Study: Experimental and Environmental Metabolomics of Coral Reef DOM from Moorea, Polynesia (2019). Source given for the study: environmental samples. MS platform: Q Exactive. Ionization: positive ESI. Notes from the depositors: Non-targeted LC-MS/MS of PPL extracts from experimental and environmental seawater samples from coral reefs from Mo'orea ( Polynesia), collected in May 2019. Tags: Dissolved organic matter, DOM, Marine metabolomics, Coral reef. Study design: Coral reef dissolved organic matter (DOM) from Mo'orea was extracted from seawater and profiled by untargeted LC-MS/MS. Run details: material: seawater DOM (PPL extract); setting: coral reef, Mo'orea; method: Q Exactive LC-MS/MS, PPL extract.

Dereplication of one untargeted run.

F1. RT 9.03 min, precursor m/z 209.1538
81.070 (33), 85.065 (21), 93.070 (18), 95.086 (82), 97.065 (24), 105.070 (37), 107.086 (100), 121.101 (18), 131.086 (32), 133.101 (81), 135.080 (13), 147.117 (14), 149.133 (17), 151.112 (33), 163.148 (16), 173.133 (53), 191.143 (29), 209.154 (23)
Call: The ion is C13H21O2+.
Annotated peaks: 81.070: C6H9+; 85.065: C5H9O+; 93.070: C7H9+; 95.086: C7H11+; 97.065: C6H9O+; 105.070: C8H9+; 107.086: C8H11+; 121.101: C9H13+ (loss of C4H8O2); 131.086: C10H11+ (loss of C3H10O2); 133.101: C10H13+ (loss of C3H8O2); 135.080: C9H11O+ (loss of C4H10O); 147.117: C11H15+ (loss of C2H6O2); 149.133: C11H17+ (loss of C2H4O2); 151.112: C10H15O+ (loss of C3H6O); 163.148: C12H19+ (loss of CH2O2); 173.133: C13H17+ (loss of 2 H2O); 191.143: C13H19O+ (loss of H2O); 209.154: precursor

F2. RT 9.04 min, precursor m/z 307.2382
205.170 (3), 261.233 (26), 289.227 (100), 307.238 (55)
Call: The ion is C18H31N2O2+.
Annotated peaks: 261.233: C17H29N2+ (loss of CH2O2); 289.227: C18H29N2O+ (loss of H2O); 307.238: precursor

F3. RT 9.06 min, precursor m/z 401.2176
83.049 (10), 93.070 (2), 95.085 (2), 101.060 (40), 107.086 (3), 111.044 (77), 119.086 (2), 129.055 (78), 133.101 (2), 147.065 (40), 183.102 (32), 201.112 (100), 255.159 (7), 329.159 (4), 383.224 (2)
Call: The ion is C20H33O8+. Likely class: Carboxylic acids and derivatives.
Annotated peaks: 83.049: C5H7O+; 101.060: C5H9O2+; 111.044: C6H7O2+; 129.055: C6H9O3+; 147.065: C6H11O4+; 183.102: C10H15O3+; 201.112: C10H17O4+; 255.159: C14H23O4+

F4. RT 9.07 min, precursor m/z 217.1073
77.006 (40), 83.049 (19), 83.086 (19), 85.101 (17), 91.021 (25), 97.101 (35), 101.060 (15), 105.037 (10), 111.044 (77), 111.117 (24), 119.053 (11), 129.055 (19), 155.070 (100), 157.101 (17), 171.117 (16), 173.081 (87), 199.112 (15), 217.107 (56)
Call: The ion is C10H17O5+.
Possible structures (probability): Lactone G (AA-DEG), O=C1CCCCC(=O)OCCOCCO1 as [M+H]+ 30%; bis(2-hydroxyethyl) hexanedioate, O=C(CCCCC(=O)OCCO)OCCO as [M+H-H2O]+ 10%; 6-[2-(2-hydroxyethoxy)ethoxy]-6-oxohexanoic acid, O=C(O)CCCCC(=O)OCCOCCO as [M+H-H2O]+ 9%; none of these 51%
Annotated peaks: 83.049: C5H7O+; 83.086: C6H11+; 85.101: C6H13+; 97.101: C7H13+; 101.060: C5H9O2+; 111.044: C6H7O2+; 111.117: C8H15+; 129.055: C6H9O3+ (loss of C4H8O2); 155.070: C8H11O3+ (loss of C2H6O2); 173.081: C8H13O4+ (loss of C2H4O); 217.107: precursor

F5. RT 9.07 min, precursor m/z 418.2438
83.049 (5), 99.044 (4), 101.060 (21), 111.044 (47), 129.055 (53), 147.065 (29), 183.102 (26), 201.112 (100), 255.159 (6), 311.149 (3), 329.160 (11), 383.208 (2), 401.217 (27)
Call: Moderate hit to (AA-BD)2 cylic, C1(=O)CCCCC(=O)OCCCCOC(=O)CCCCC(=O)OCCCCO1; C20H32O8 as [M+NH4]+. The formula is firmer than the structure.
Annotated peaks: 83.049: C5H7O+; 101.060: C5H9O2+; 111.044: C6H7O2+; 129.055: C6H9O3+; 147.065: C6H11O4+; 183.102: C10H15O3+; 201.112: C10H17O4+; 255.159: C14H23O4+; 401.217: C20H33O8+ (loss of NH3)

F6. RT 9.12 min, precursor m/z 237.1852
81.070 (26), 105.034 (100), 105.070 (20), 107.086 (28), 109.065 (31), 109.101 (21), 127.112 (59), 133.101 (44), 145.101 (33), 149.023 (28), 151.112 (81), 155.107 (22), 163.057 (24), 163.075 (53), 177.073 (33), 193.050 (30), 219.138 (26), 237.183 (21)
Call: The ion is C15H25O2+.
Possible structures for C15H24O2 [M+H]+ (probability): Capsidiol, C=C(C)C1CC=C2C(O)CC(O)C(C)C2(C)C1 23%; C=CC(C)(O)CC=CC1(C)CCC(C(=C)C)O1 6%; C=C(C)C1CCC(C)(C=CCC(C)=CCO)O1 5%; 11-Hydroxydrim-7-en-6-one, CC1=CC(=O)C2C(C)(C)CCCC2(C)C1CO 3%; none of these 63%
Annotated peaks: 81.070: C6H9+; 105.034: C7H5O+; 105.070: C8H9+; 107.086: C8H11+; 109.065: C7H9O+; 109.101: C8H13+; 127.112: C8H15O+; 133.101: C10H13+; 151.112: C10H15O+ (loss of C5H10O); 155.107: C9H15O2+ (loss of C6H10); 237.183: precursor

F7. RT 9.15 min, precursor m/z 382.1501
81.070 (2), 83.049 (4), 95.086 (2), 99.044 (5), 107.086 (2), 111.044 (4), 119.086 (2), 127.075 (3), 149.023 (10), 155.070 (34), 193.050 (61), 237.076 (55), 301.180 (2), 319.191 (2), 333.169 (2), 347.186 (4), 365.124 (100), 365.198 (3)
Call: Ion C18H24NO8+, likely [M+NH4]+ of C18H20O8; structure open. Likely class: Carboxylic acids and derivatives.
Possible structures for C18H20O8 [M+NH4]+ (probability): O=C1CCCCC(=O)OCCOC(=O)c2cccc(c2)C(=O)OCCO1 15%; O=C1CCCCC(=O)OCCOC(=O)c2ccccc2C(=O)OCCO1 (in silico) 5%; O=C1CCCCC(=O)OCCOC(=O)c2ccc(cc2)C(=O)OCCO1 (in silico) 3%; none of these 77%
Annotated peaks: 99.044: C5H7O2+; 111.044: C6H7O2+; 149.023: C8H5O3+; 155.070: C8H11O3+; 193.050: C10H9O4+; 237.076: C12H13O5+; 365.124: C18H21O8+ (loss of NH3)

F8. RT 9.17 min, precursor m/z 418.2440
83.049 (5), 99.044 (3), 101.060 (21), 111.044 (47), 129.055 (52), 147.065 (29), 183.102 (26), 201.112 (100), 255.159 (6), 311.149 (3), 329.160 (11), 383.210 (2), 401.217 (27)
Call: [M+NH4]+ of C20H32O8. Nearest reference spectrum (AA-BD)2 cylic, O=C1CCCCC(=O)OCCCCOC(=O)CCCCC(=O)OCCCCO1; the fit is partial, so an isomer is as likely.
Annotated peaks: 83.049: C5H7O+; 101.060: C5H9O2+; 111.044: C6H7O2+; 129.055: C6H9O3+; 147.065: C6H11O4+; 183.102: C10H15O3+; 201.112: C10H17O4+; 255.159: C14H23O4+; 401.217: C20H33O8+ (loss of NH3)

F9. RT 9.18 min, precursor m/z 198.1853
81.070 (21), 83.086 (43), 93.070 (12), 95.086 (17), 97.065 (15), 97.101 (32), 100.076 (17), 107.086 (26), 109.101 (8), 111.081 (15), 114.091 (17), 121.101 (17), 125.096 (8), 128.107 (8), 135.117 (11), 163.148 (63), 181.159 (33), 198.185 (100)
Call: The ion is C12H24NO+.
Annotated peaks: 81.070: C6H9+; 83.086: C6H11+; 93.070: C7H9+; 95.086: C7H11+; 97.065: C6H9O+; 97.101: C7H13+; 100.076: C5H10NO+ (loss of C7H14); 107.086: C8H11+ (loss of C4H13NO); 109.101: C8H13+ (loss of C4H11NO); 111.081: C7H11O+ (loss of C5H13N); 114.091: C6H12NO+ (loss of C6H12); 121.101: C9H13+ (loss of C3H11NO); 125.096: C8H13O+ (loss of C4H11N); 128.107: C7H14NO+ (loss of C5H10); 135.117: C10H15+ (loss of C2H9NO); 163.148: C12H19+ (loss of H2O + NH3); 181.159: C12H21O+ (loss of NH3); 198.185: precursor

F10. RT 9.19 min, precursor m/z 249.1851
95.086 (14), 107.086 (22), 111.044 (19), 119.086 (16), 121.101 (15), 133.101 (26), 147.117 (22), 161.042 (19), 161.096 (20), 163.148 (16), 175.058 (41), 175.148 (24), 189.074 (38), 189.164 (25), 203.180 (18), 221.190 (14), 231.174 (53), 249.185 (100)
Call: The ion is C16H25O2+.
Annotated peaks: 95.086: C7H11+; 107.086: C8H11+; 111.044: C6H7O2+; 119.086: C9H11+; 121.101: C9H13+; 133.101: C10H13+; 147.117: C11H15+; 161.096: C11H13O+ (loss of C5H12O); 163.148: C12H19+ (loss of C4H6O2); 175.148: C13H19+ (loss of C3H6O2); 189.164: C14H21+ (loss of C2H4O2); 203.180: C15H23+ (loss of CH2O2); 221.190: C15H25O+ (loss of CO); 231.174: C16H23O+ (loss of H2O); 249.185: precursor

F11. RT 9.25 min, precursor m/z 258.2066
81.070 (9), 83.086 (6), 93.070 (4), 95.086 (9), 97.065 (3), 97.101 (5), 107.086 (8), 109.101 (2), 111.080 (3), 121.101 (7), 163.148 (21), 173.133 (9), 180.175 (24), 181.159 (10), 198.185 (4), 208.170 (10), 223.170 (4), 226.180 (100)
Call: The ion is C14H28NO3+. Likely class: Fatty Acyls.
Annotated peaks: 81.070: C6H9+; 83.086: C6H11+; 95.086: C7H11+; 97.101: C7H13+; 107.086: C8H11+; 121.101: C9H13+; 163.148: C12H19+ (loss of C2H9NO3); 173.133: C13H17+ (loss of CH11NO3); 180.175: C12H22N+ (loss of C2H6O3); 181.159: C12H21O+ (loss of C2H7NO2); 198.185: C12H24NO+ (loss of C2H4O2); 208.170: C13H22NO+ (loss of CH6O2); 226.180: C13H24NO2+ (loss of CH4O)

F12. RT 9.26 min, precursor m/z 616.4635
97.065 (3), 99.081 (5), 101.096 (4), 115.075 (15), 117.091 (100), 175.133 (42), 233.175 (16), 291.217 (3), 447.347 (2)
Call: [M+NH4]+ of C30H62O11: PPG (10), CC(O)COC(C)COC(C)COC(C)COC(C)COC(C)COC(C)COC(C)COC(C)COC(C)CO, or an isomer much like it. Likely class: Organooxygen compounds.
Possible structures for C30H62O11 [M+NH4]+ (probability): PPG (10), CC(O)COC(C)COC(C)COC(C)COC(C)COC(C)COC(C)COC(C)COC(C)COC(C)CO 48%; CC(O)COC(C)COC(C)COC(C)COC(C)COCC(C)OCC(C)OCC(C)OCC(C)OCC(C)O 10%; none of these 42%
Annotated peaks: 99.081: C6H11O+; 115.075: C6H11O2+; 117.091: C6H13O2+; 175.133: C9H19O3+; 233.175: C12H25O4+

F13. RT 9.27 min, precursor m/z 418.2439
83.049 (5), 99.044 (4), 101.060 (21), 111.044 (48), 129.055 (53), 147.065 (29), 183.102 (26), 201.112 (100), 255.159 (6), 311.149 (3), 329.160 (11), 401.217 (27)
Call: Level 3: C20H32O8 | [M+NH4]+ | (AA-BD)2 cylic or isomer | C1(=O)CCCCC(=O)OCCCCOC(=O)CCCCC(=O)OCCCCO1.
Annotated peaks: 83.049: C5H7O+; 101.060: C5H9O2+; 111.044: C6H7O2+; 129.055: C6H9O3+; 147.065: C6H11O4+; 183.102: C10H15O3+; 201.112: C10H17O4+; 255.159: C14H23O4+; 401.217: C20H33O8+ (loss of NH3)

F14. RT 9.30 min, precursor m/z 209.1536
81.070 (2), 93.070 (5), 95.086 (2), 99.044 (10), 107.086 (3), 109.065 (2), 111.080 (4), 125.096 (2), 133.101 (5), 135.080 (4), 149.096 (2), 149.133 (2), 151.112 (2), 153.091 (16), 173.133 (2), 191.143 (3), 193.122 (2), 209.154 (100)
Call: The ion is C13H21O2+.
Annotated peaks: 81.070: C6H9+; 93.070: C7H9+; 95.086: C7H11+; 99.044: C5H7O2+; 107.086: C8H11+; 109.065: C7H9O+; 111.080: C7H11O+ (loss of C6H10O); 125.096: C8H13O+ (loss of C5H8O); 133.101: C10H13+ (loss of C3H8O2); 135.080: C9H11O+ (loss of C4H10O); 149.096: C10H13O+ (loss of C3H8O); 149.133: C11H17+ (loss of C2H4O2); 151.112: C10H15O+ (loss of C3H6O); 153.091: C9H13O2+ (loss of C4H8); 173.133: C13H17+ (loss of 2 H2O); 191.143: C13H19O+ (loss of H2O); 193.122: C12H17O2+ (loss of CH4); 209.154: precursor

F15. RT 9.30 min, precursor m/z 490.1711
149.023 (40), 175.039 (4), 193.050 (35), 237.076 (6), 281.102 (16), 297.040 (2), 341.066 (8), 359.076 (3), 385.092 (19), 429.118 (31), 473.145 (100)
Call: Ion C24H28NO10+, likely [M+NH4]+ of C24H24O10; structure open. Likely class: Carboxylic acids and derivatives.
Possible structures for C24H24O10 [M+NH4]+ (probability): O=C1OCCOCCOC(=O)c2ccc(cc2)C(=O)OCCOCCOC(=O)c2ccc1cc2 22%; O=C1OCCOCCOC(=O)c2cccc(c2)C(=O)OCCOCCOC(=O)c2cccc1c2 13%; O=C1OCCOCCOC(=O)c2ccccc2C(=O)OCCOCCOC(=O)c2ccccc21 5%; none of these 60%
Annotated peaks: 149.023: C8H5O3+; 193.050: C10H9O4+; 237.076: C12H13O5+; 281.102: C14H17O6+; 341.066: C18H13O7+; 385.092: C20H17O8+; 429.118: C22H21O9+ (loss of C2H7NO); 473.145: C24H25O10+ (loss of NH3)

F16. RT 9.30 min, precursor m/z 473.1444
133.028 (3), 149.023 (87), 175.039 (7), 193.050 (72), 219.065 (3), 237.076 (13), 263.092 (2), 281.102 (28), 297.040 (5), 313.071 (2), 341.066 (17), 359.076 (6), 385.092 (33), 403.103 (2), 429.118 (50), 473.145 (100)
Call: The ion is C24H25O10+. Likely class: Carboxylic acids and derivatives.
Annotated peaks: 149.023: C8H5O3+; 175.039: C10H7O3+; 193.050: C10H9O4+; 237.076: C12H13O5+; 281.102: C14H17O6+; 297.040: C16H9O6+; 341.066: C18H13O7+; 359.076: C18H15O8+; 385.092: C20H17O8+ (loss of C4H8O2); 429.118: C22H21O9+ (loss of C2H4O); 473.145: precursor

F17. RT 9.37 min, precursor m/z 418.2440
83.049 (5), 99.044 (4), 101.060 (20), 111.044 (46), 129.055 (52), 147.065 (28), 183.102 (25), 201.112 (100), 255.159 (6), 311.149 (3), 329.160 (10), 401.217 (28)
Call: Level 3: C20H32O8 | [M+NH4]+ | (AA-BD)2 cylic or isomer | O=C1CCCCC(=O)OCCCCOC(=O)CCCCC(=O)OCCCCO1.
Annotated peaks: 83.049: C5H7O+; 101.060: C5H9O2+; 111.044: C6H7O2+; 129.055: C6H9O3+; 147.065: C6H11O4+; 183.102: C10H15O3+; 201.112: C10H17O4+; 255.159: C14H23O4+; 401.217: C20H33O8+ (loss of NH3)

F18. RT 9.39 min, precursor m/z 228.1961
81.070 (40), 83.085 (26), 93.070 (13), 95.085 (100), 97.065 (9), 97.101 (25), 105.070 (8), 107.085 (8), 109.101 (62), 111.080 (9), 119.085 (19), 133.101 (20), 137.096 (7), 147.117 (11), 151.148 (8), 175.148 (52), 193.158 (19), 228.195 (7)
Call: The ion is C13H26NO2+. Likely class: Fatty Acyls.
Annotated peaks: 81.070: C6H9+; 83.085: C6H11+; 93.070: C7H9+; 95.085: C7H11+; 97.065: C6H9O+; 97.101: C7H13+; 105.070: C8H9+; 107.085: C8H11+; 109.101: C8H13+; 111.080: C7H11O+; 119.085: C9H11+; 133.101: C10H13+ (loss of C3H13NO2); 147.117: C11H15+ (loss of C2H11NO2); 151.148: C11H19+ (loss of C2H7NO2); 175.148: C13H19+ (loss of 2 H2O + NH3); 193.158: C13H21O+ (loss of H2O + NH3); 228.195: precursor

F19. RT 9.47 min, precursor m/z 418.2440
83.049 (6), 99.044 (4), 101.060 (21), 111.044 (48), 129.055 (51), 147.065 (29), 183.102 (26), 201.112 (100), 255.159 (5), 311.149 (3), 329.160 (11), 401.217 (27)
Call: Formula C20H32O8, ion [M+NH4]+. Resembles (AA-BD)2 cylic (O=C1CCCCC(=O)OCCCCOC(=O)CCCCC(=O)OCCCCO1) but not peak for peak; possibly an isomer.
Annotated peaks: 83.049: C5H7O+; 101.060: C5H9O2+; 111.044: C6H7O2+; 129.055: C6H9O3+; 147.065: C6H11O4+; 183.102: C10H15O3+; 201.112: C10H17O4+; 255.159: C14H23O4+; 401.217: C20H33O8+ (loss of NH3)

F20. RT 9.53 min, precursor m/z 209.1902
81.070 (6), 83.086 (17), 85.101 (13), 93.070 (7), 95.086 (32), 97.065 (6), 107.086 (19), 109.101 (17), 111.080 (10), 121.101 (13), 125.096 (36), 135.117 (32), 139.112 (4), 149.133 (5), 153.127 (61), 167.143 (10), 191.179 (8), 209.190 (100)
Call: The ion is C14H25O+.
Possible structures for C14H26O2 [M+H-H2O]+ (probability): 2,4,7,9-Tetramethyl-5-decyne-4,7-diol, CC(C)CC(C)(O)C#CC(C)(O)CC(C)C 30%; none of these 70%
Annotated peaks: 81.070: C6H9+; 83.086: C6H11+; 85.101: C6H13+; 93.070: C7H9+; 95.086: C7H11+; 97.065: C6H9O+; 107.086: C8H11+; 109.101: C8H13+; 111.080: C7H11O+ (loss of C7H14); 121.101: C9H13+ (loss of C5H12O); 125.096: C8H13O+ (loss of C6H12); 135.117: C10H15+ (loss of C4H10O); 139.112: C9H15O+ (loss of C5H10); 149.133: C11H17+ (loss of C3H8O); 153.127: C10H17O+ (loss of C4H8); 167.143: C11H19O+ (loss of C3H6); 191.179: C14H23+ (loss of H2O); 209.190: precursor

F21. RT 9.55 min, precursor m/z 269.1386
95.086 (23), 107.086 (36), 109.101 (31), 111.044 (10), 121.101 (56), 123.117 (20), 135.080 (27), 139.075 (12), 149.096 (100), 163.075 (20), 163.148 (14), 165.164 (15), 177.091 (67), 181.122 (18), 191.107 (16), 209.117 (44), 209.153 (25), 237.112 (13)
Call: The ion is C14H21O5+.
Annotated peaks: 95.086: C7H11+; 107.086: C8H11+; 109.101: C8H13+; 111.044: C6H7O2+; 121.101: C9H13+; 123.117: C9H15+; 135.080: C9H11O+; 139.075: C8H11O2+; 149.096: C10H13O+; 163.075: C10H11O2+; 163.148: C12H19+; 177.091: C11H13O2+ (loss of C3H8O3); 181.122: C11H17O2+ (loss of C3H4O3); 191.107: C12H15O2+ (loss of C2H6O3); 209.117: C12H17O3+ (loss of C2H4O2); 237.112: C13H17O4+ (loss of CH4O)

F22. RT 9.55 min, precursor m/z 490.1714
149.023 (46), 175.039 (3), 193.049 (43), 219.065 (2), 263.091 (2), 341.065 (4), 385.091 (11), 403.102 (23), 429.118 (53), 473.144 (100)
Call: Ion C24H28NO10+, likely [M+NH4]+ of C24H24O10; structure open. Likely class: Carboxylic acids and derivatives.
Possible structures for C24H24O10 [M+NH4]+ (probability): O=C1OCCOCCOC(=O)c2ccc(cc2)C(=O)OCCOCCOC(=O)c2ccc1cc2 22%; O=C1OCCOCCOC(=O)c2cccc(c2)C(=O)OCCOCCOC(=O)c2cccc1c2 13%; O=C1OCCOCCOC(=O)c2ccccc2C(=O)OCCOCCOC(=O)c2ccccc21 5%; none of these 60%
Annotated peaks: 149.023: C8H5O3+; 193.049: C10H9O4+; 385.091: C20H17O8+; 403.102: C20H19O9+ (loss of C4H9NO); 429.118: C22H21O9+ (loss of C2H7NO); 473.144: C24H25O10+ (loss of NH3)

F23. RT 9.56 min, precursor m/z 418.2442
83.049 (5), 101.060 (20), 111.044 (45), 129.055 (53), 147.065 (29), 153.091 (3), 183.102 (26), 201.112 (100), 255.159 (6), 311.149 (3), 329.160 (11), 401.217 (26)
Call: [M+NH4]+ of C20H32O8. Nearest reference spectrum (AA-BD)2 cylic, C1(=O)CCCCC(=O)OCCCCOC(=O)CCCCC(=O)OCCCCO1; the fit is partial, so an isomer is as likely.
Annotated peaks: 83.049: C5H7O+; 101.060: C5H9O2+; 111.044: C6H7O2+; 129.055: C6H9O3+; 147.065: C6H11O4+; 183.102: C10H15O3+; 201.112: C10H17O4+; 255.159: C14H23O4+; 401.217: C20H33O8+ (loss of NH3)

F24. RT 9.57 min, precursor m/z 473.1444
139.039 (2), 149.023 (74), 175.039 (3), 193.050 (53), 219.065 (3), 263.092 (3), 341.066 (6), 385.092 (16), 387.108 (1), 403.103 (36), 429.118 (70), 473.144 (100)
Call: The ion is C24H25O10+.
Annotated peaks: 149.023: C8H5O3+; 175.039: C10H7O3+; 193.050: C10H9O4+; 341.066: C18H13O7+; 385.092: C20H17O8+ (loss of C4H8O2); 403.103: C20H19O9+ (loss of C4H6O); 429.118: C22H21O9+ (loss of C2H4O); 473.144: precursor

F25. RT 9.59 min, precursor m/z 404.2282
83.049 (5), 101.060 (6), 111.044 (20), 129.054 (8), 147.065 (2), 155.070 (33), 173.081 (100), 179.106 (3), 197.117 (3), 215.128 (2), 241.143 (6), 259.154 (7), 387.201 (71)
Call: Ion C19H34NO8+, likely [M+NH4]+ of C19H30O8; structure open. Likely class: Carboxylic acids and derivatives.
Possible structures for C19H30O8 [M+NH4]+ (probability): CC1(C)COC(=O)CCCCC(=O)OCCOC(=O)CCCCC(=O)OC1 43%; none of these 57%
Annotated peaks: 83.049: C5H7O+; 101.060: C5H9O2+; 111.044: C6H7O2+; 129.054: C6H9O3+; 155.070: C8H11O3+; 173.081: C8H13O4+; 241.143: C13H21O4+; 259.154: C13H23O5+; 387.201: C19H31O8+ (loss of NH3)

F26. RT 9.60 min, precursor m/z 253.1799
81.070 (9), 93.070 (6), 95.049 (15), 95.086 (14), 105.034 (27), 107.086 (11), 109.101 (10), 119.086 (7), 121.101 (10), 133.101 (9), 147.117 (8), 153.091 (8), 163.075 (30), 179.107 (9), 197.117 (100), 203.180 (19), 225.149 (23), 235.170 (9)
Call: Ion C15H25O3+, likely [M+H]+ of C15H24O3; structure open.
Annotated peaks: 81.070: C6H9+; 93.070: C7H9+; 95.049: C6H7O+; 95.086: C7H11+; 105.034: C7H5O+; 107.086: C8H11+; 109.101: C8H13+; 119.086: C9H11+; 121.101: C9H13+; 133.101: C10H13+; 147.117: C11H15+; 153.091: C9H13O2+; 179.107: C11H15O2+ (loss of C4H10O); 197.117: C11H17O3+ (loss of C4H8); 225.149: C13H21O3+ (loss of C2H4); 235.170: C15H23O2+ (loss of H2O)

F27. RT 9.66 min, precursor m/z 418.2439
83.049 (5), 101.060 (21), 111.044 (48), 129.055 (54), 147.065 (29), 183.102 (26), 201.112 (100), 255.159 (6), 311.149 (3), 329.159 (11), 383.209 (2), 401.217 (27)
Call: [M+NH4]+ of C20H32O8. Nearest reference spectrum (AA-BD)2 cylic, O=C1CCCCC(=O)OCCCCOC(=O)CCCCC(=O)OCCCCO1; the fit is partial, so an isomer is as likely.
Annotated peaks: 83.049: C5H7O+; 101.060: C5H9O2+; 111.044: C6H7O2+; 129.055: C6H9O3+; 147.065: C6H11O4+; 183.102: C10H15O3+; 201.112: C10H17O4+; 255.159: C14H23O4+; 401.217: C20H33O8+ (loss of NH3)

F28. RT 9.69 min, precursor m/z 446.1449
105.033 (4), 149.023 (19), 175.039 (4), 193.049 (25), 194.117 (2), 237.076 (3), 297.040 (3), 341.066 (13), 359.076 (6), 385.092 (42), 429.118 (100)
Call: Ion C22H24NO9+, likely [M+NH4]+ of C22H20O9; structure open. Likely class: Carboxylic acids and derivatives.
Possible structures for C22H20O9 [M+NH4]+ (probability): O=C1OCCOCCOC(=O)c2ccc(cc2)C(=O)OCCOC(=O)c2ccc1cc2 26%; O=C1OCCOCCOC(=O)c2cccc(c2)C(=O)OCCOC(=O)c2cccc1c2 12%; O=C1OCCOCCOC(=O)c2ccccc2C(=O)OCCOC(=O)c2ccccc21 9%; none of these 53%
Annotated peaks: 149.023: C8H5O3+; 175.039: C10H7O3+; 193.049: C10H9O4+; 341.066: C18H13O7+; 359.076: C18H15O8+ (loss of C4H9NO); 385.092: C20H17O8+ (loss of C2H7NO); 429.118: C22H21O9+ (loss of NH3)

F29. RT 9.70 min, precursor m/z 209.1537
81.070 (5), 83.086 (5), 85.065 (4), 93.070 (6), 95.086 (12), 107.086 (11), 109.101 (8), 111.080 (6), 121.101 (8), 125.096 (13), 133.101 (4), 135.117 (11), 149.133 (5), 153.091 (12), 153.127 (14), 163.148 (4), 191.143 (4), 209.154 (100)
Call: The ion is C13H21O2+.
Annotated peaks: 81.070: C6H9+; 83.086: C6H11+; 85.065: C5H9O+; 93.070: C7H9+; 95.086: C7H11+; 107.086: C8H11+; 109.101: C8H13+; 111.080: C7H11O+ (loss of C6H10O); 121.101: C9H13+ (loss of C4H8O2); 125.096: C8H13O+ (loss of C5H8O); 133.101: C10H13+ (loss of C3H8O2); 135.117: C10H15+ (loss of C3H6O2); 149.133: C11H17+ (loss of C2H4O2); 153.091: C9H13O2+ (loss of C4H8); 153.127: C10H17O+ (loss of C3H4O); 163.148: C12H19+ (loss of CH2O2); 191.143: C13H19O+ (loss of H2O); 209.154: precursor
